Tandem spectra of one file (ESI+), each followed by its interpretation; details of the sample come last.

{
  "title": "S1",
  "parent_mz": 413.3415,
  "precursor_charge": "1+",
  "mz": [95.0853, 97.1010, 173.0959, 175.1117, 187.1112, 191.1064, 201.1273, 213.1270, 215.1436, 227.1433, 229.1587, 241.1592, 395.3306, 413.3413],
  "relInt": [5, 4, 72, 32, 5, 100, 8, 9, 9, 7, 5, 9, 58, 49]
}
Ion C28H45O2+, likely [M+H]+ of C28H44O2; structure open. (p = 0.96). Observed at 482 s.
Candidates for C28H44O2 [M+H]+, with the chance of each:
  CC(C)C(C)CCC(C)C1CCC2C3=C(CCC21C)C1(C)CCC(O)CC1=CC3=O (in silico) (0.20)
  something else (0.80)

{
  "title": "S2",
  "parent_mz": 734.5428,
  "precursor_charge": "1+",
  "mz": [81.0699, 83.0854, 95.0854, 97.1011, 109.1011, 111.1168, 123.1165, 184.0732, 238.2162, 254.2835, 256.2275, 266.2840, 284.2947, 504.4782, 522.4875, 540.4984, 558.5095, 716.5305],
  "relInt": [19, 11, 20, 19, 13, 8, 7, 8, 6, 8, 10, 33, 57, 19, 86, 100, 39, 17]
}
Ion C39H76NO11+, likely [M+H]+ of C39H75NO11; structure open. (p = 0.96). Observed at 483 s.

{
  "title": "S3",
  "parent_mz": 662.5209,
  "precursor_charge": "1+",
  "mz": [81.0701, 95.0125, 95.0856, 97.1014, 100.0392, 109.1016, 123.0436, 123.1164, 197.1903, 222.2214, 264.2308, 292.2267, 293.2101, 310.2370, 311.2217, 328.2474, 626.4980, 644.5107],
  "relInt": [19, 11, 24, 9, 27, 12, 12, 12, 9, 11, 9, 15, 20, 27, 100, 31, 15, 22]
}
Ion C36H72NO9+, likely [M+H]+ of C36H71NO9; structure open. (p = 0.82). Observed at 496 s.

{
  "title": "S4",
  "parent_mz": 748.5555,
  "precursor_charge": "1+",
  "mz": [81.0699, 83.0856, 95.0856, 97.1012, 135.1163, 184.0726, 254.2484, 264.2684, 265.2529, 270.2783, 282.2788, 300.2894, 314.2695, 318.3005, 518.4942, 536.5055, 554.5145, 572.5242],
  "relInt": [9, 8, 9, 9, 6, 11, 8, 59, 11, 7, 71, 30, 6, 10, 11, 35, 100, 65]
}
Ion C40H78NO11+, likely [M+H]+ of C40H77NO11; structure open. (p = 0.97). Observed at 502 s.
Candidates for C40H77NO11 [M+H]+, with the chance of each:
  CCCCCCCCCCCCCCC(O)C(=O)NC(COC1OC(C(=O)O)C(O)C(O)C1O)C(O)C(O)CCCCCCCCCCCCCC (in silico) (0.15)
  CCCCCCCCCCCCCCC(O)C(=O)NC(COC1OC(C(=O)O)C(O)C(O)C1O)C(O)C(O)CCCCCCCCCCCC(C)C (in silico) (0.04)
  something else (0.81)

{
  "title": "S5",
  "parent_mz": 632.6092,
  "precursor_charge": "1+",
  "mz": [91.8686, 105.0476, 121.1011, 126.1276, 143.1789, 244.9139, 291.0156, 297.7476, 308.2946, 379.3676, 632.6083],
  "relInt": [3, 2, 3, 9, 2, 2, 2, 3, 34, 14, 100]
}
The ion is C40H78N3O2+. (p = 0.95). Observed at 505 s.

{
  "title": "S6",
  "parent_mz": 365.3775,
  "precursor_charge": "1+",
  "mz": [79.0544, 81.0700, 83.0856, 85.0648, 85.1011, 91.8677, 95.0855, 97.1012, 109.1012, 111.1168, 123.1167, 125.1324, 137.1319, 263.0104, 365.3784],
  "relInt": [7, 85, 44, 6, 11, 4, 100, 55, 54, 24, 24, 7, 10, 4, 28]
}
Tentative composition C25H49O+. (p = 0.83). Observed at 513 s.

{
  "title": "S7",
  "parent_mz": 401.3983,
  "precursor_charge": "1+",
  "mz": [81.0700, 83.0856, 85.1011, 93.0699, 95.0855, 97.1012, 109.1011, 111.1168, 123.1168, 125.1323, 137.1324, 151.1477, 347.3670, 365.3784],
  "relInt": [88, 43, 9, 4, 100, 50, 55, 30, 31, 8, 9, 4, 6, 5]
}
Ion C25H53O3+, likely [M+H]+ of C25H52O3; structure open. (p = 0.98). Observed at 513 s.

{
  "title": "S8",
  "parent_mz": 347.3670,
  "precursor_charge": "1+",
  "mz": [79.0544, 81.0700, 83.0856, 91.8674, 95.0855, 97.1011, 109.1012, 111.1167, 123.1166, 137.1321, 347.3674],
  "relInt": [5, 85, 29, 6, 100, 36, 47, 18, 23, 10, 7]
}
Tentative composition C25H47+. (p = 0.72). Observed at 513 s.

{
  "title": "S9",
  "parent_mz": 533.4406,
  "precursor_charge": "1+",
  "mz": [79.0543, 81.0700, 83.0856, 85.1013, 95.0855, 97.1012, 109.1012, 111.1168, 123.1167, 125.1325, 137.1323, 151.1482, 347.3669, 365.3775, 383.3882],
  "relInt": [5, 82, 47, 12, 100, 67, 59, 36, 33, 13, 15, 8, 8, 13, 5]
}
Ion C30H61O7+, likely [M+H]+ of C30H60O7; structure open. (p = 0.92). Observed at 516 s.

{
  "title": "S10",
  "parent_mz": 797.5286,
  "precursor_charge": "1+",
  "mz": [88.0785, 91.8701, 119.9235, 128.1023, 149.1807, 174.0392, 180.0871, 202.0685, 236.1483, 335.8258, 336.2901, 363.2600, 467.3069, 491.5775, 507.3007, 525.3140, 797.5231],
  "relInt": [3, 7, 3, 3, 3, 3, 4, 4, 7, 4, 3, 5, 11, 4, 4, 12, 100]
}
No annotation. Observed at 520 s.

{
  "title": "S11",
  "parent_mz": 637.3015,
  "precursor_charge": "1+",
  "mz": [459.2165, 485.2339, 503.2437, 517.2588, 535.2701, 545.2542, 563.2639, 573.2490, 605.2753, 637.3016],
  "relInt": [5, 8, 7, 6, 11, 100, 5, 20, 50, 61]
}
Ion C37H41N4O6+, likely [M+H]+ of C37H40N4O6; structure open. (p = 0.99). Observed at 523 s.
Candidates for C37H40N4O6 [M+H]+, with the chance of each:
  C=Cc1c(C)c2cc3nc(c(CC(=O)OC)c4nc(cc5[nH]c(cc1[nH]2)c(C)c5CC)C(C)=C4C(=O)OC)C(=CCC(=O)OC)C3C (0.26)
  C=Cc1c(C)c2cc3nc(c(CCC(=O)OC)c4nc(cc5[nH]c(cc1[nH]2)c(C)c5CC)C(C)=C4C(=O)OC)C(CCC(=O)O)=C3C (0.03)
  something else (0.71)

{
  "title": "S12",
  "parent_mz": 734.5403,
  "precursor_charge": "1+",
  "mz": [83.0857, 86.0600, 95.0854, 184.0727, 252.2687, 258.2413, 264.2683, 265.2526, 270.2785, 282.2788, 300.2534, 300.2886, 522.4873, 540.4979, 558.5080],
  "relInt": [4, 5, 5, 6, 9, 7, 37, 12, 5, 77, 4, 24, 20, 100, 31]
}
Ion C39H76NO11+, likely [M+H]+ of C39H75NO11; structure open. (p = 0.94). Observed at 523 s.
Candidates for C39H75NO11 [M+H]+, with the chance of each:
  CCCCCCCCCCCCCCC(O)C(O)C(COC1OC(C(=O)O)C(O)C(O)C1O)NC(=O)C(O)CCCCCCCCCCCCC (in silico) (0.19)
  something else (0.81)

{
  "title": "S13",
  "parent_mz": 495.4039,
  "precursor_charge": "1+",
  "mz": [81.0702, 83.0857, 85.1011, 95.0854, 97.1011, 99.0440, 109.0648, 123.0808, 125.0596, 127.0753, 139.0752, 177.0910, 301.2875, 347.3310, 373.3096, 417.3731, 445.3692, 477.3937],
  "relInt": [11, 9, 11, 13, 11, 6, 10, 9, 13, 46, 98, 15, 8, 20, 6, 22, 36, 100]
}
The ion is C30H55O5+. (p = 0.99). Observed at 534 s.

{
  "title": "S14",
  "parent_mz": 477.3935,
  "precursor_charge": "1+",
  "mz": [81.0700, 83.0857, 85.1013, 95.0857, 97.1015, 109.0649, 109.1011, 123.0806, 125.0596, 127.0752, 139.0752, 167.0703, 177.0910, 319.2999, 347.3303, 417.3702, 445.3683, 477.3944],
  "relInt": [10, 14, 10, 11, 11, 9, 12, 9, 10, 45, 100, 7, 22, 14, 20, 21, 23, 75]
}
The ion is C30H53O4+. (p = 0.99). Observed at 535 s.

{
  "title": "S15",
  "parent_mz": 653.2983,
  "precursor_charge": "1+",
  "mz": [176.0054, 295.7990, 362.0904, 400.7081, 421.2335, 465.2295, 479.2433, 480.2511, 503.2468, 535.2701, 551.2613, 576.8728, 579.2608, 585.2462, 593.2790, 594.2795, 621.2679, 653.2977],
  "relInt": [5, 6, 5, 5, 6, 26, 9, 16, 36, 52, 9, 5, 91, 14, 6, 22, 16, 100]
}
Ion C37H41N4O7+, likely [M+H]+ of C37H40N4O7; structure open. (p = 0.95). Observed at 537 s.
Candidates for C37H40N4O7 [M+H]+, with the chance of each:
  C=Cc1c(C)c2cc3nc(c4c5nc(cc6[nH]c(cc1[nH]2)c(C)c6CC)C(C)=C5C(=O)OC4(OC)C(=O)OC)C(CCC(=O)OC)C3C (0.26)
  C=Cc1c2[nH]c(c1C)C=C1N=C(C(=C(O)C(=O)OC)C3=NC(=CC4=NC(=C2)C(C)=C4CC)C(C)=C3C(=O)OC)C(CCC(=O)OC)C1C (0.24)
  CCC1=C(C=O)c2cc3[nH]c(cc4nc(c5c6[nH]c(cc1n2)c(C)c6C(=O)C5(OC)C(=O)OC)C(CCC(=O)OC)C4C)c(C)c3CC (in silico) (0.03)
  something else (0.47)

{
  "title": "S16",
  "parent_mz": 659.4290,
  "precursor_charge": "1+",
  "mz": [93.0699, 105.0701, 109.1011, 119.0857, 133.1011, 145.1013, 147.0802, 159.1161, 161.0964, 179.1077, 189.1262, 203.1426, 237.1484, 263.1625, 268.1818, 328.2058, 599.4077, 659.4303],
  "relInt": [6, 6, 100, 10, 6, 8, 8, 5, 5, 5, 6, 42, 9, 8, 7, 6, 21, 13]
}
Ion C42H59O6+, likely [M+H]+ of C42H58O6; structure open. (p = 0.96). Observed at 545 s.
Candidates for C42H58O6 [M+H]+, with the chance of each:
  Fucoxanthin, CC(=O)OC1CC(C)(C)C(=C=CC(C)=CC=CC(C)=CC=CC=C(C)C=CC=C(C)C(=O)CC23OC2(C)CC(O)CC3(C)C)C(C)(O)C1 (0.08)
  CC(=O)OC1CC(O)C(=C=C(C)C(C)=CC=CC(C)=CC=CC=C(C)C=CC=C(C)C(=O)CC23OC2(C)CC(O)CC3(C)C)C(C)(C)C1 (0.04)
  something else (0.88)

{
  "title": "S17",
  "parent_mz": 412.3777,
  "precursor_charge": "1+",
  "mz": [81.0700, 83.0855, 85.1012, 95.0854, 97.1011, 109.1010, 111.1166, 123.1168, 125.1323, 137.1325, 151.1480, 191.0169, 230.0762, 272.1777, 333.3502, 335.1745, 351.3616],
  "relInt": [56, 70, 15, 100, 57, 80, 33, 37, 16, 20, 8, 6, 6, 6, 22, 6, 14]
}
The ion is C25H50NO3+. Likely class: Fatty Acyls. (p = 1.00). Observed at 548 s.

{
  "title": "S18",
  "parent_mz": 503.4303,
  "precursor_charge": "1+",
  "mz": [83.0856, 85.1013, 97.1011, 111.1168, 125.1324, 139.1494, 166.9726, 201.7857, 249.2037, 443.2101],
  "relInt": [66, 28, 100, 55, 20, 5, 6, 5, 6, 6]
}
The ion is C29H59O6+. This ion alone may not settle the call. (p = 0.94). Observed at 552 s.

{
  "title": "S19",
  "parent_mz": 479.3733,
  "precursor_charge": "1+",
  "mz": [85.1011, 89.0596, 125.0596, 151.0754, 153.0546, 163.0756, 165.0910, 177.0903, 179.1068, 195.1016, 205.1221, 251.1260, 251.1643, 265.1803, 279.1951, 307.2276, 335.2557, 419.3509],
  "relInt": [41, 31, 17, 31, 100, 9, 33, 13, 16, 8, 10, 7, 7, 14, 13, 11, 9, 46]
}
Ion C29H51O5+, likely [M+H]+ of C29H50O5; structure open. (p = 0.95). Observed at 556 s.

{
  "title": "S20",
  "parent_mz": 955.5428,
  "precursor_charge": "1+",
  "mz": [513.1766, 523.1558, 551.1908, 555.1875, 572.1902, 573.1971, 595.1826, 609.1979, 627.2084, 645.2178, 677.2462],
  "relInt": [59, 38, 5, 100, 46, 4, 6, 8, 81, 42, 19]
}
No annotation. Observed at 559 s.

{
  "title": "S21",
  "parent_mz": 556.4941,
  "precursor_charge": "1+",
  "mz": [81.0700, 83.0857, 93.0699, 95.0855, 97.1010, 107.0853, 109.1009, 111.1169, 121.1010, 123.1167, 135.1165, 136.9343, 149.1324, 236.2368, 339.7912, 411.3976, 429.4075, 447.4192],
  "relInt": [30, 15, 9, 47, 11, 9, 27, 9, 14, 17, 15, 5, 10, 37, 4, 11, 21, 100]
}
The ion is C33H66NO5+. Likely class: Glycerolipids. (p = 0.98). Observed at 573 s.

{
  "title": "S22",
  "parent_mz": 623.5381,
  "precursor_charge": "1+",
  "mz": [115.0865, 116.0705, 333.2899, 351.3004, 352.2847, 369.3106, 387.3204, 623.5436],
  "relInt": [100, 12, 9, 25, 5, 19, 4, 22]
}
Ion C37H71N2O5+, likely [M+H]+ of C37H70N2O5; structure open. (p = 0.98). Observed at 576 s.
Candidates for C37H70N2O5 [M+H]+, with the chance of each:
  CCCCCCC=CCCCCCCCC(=O)OC(CCCCCCCC)CCCCCCC(=O)NC(CCCN)C(=O)O (0.30)
  CCCCCCC=CCCCCCCCC(=O)OC(CCCCCCC)CCCCCCCC(=O)NC(CCCN)C(=O)O (in silico) (0.06)
  CCCCCCC=CCCCCCCCC(=O)OC(CCCCCCCCCCCCC)CC(=O)NC(CCCN)C(=O)O (in silico) (0.05)
  something else (0.59)

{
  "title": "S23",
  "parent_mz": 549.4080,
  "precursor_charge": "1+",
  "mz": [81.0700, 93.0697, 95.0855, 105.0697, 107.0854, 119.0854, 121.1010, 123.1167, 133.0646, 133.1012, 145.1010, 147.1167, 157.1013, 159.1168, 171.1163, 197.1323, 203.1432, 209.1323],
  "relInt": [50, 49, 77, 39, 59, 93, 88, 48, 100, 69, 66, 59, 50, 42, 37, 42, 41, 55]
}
Tentative composition C40H53O+. Likely class: Prenol lipids. (p = 0.76). Observed at 581 s.

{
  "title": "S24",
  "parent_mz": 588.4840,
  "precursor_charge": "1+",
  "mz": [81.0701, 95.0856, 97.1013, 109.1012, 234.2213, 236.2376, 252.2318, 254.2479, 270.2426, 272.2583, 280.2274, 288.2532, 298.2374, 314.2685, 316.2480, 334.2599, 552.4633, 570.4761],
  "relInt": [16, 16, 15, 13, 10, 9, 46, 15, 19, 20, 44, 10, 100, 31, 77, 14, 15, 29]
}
Ion C33H66NO7+, likely [M+H]+ of C33H65NO7; structure open. (p = 0.97). Observed at 581 s.

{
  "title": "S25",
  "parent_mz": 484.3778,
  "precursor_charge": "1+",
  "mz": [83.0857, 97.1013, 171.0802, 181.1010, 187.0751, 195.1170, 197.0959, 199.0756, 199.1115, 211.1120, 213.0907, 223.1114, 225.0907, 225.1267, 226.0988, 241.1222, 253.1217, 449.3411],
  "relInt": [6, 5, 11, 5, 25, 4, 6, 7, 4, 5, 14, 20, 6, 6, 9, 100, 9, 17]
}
The ion is C31H50NO3+. (p = 0.98). Observed at 588 s.

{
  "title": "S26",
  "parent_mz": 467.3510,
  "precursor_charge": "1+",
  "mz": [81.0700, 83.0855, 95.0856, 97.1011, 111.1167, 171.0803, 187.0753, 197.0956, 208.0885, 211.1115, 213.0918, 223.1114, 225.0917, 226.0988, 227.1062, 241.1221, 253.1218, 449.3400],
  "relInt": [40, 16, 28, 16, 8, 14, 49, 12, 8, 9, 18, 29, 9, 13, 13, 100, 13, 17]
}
The ion is C31H47O3+. Likely class: Prenol lipids. (p = 0.98). Observed at 588 s.

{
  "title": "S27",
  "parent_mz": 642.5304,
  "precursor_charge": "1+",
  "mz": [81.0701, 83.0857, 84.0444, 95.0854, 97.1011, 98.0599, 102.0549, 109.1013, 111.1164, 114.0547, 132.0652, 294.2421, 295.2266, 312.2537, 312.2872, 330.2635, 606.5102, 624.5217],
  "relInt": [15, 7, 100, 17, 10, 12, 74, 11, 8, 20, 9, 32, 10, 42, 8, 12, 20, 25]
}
The ion is C37H72NO7+. (p = 0.98). Observed at 589 s.

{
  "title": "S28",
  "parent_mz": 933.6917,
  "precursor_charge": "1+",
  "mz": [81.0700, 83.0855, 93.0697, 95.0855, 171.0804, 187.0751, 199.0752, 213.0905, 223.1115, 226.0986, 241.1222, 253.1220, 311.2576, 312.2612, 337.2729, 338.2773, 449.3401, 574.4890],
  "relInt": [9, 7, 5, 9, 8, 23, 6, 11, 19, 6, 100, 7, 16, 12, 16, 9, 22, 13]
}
The ion is C62H93O6+. (p = 0.92). Observed at 590 s.
Candidates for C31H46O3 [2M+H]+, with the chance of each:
  Phytonadione epoxide, (E,2S,3R)-, CC(=CCC12OC1(C)C(=O)c1ccccc1C2=O)CCCC(C)CCCC(C)CCCC(C)C (0.23)
  CC(=CCC1=C(C)C(=O)c2ccccc2C1=O)CC(O)CC(C)CCCC(C)CCCC(C)C (0.19)
  something else (0.58)

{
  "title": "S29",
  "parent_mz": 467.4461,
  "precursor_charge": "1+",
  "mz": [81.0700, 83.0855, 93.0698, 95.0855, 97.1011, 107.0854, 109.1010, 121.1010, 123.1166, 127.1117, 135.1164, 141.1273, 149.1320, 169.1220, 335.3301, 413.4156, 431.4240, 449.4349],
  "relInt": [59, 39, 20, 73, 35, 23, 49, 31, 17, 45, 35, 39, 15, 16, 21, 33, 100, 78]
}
Ion C30H59O3+, likely [M+H]+ of C30H58O3; structure open. (p = 0.78). Observed at 592 s.

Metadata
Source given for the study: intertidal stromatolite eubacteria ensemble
Acquired on: Q Exactive
Preparation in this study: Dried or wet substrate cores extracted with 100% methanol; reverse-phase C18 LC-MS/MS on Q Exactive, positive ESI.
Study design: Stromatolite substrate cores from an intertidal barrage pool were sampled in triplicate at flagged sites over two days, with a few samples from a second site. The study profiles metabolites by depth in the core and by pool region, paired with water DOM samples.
Material: stromatolite substrate core
Core depth: middle
Extract: methanol (100%)
Time: day 2
Setting: Middle of pool
Method: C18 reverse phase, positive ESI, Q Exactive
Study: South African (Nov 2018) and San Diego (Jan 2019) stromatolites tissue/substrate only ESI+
